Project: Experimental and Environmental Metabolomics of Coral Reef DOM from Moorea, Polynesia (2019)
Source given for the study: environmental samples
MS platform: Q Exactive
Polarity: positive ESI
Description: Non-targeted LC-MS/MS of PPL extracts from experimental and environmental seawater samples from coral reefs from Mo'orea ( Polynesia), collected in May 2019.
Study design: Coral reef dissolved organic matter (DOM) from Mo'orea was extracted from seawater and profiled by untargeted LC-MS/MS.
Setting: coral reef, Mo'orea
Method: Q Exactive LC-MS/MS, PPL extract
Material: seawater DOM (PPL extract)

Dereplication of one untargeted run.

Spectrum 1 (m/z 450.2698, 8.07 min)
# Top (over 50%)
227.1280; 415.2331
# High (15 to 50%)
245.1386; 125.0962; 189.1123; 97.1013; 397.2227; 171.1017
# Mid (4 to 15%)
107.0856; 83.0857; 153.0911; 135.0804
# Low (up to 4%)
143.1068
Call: Best ion formula, uncertain: C21H40NO9+.
Assigned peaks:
  83.0857 C6H11+
  97.1013 C7H13+
  107.0856 C8H11+
  125.0962 C8H13O+
  135.0804 C9H11O+
  153.0911 C9H13O2+
  171.1017 C9H15O3+
  189.1123 C9H17O4+
  227.1280 C12H19O4+
  245.1386 C12H21O5+
  397.2227 C21H33O7+ (2 H2O + NH3 lost)
  415.2331 C21H35O8+ (H2O + NH3 lost)

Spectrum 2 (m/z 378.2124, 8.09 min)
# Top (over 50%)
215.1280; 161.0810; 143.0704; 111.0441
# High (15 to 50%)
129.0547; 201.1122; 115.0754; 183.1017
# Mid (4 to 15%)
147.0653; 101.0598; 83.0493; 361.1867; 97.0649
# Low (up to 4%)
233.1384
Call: C17H32NO8+; most likely C17H28O8 as [M+NH4]+. No structure assigned. Class: Carboxylic acids and derivatives.
Ranked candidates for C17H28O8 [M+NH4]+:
  COC(=O)CCCCC(=O)OCCCCOC(=O)CCCCC(=O)O (in silico): 7%
  O=C(O)CCCCCC(=O)OCCCCOC(=O)CCCCC(=O)O (in silico): 4%
  other: 89%
Assigned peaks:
  83.0493 C5H7O+
  97.0649 C6H9O+
  101.0598 C5H9O2+
  111.0441 C6H7O2+
  115.0754 C6H11O2+
  129.0547 C6H9O3+
  143.0704 C7H11O3+
  147.0653 C6H11O4+
  161.0810 C7H13O4+
  183.1017 C10H15O3+
  201.1122 C10H17O4+
  215.1280 C11H19O4+
  361.1867 C17H29O8+ (NH3 lost)

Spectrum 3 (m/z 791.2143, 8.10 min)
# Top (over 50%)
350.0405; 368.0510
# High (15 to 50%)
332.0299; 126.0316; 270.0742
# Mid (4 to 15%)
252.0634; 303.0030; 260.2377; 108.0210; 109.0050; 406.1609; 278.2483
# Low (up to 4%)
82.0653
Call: Unknown.
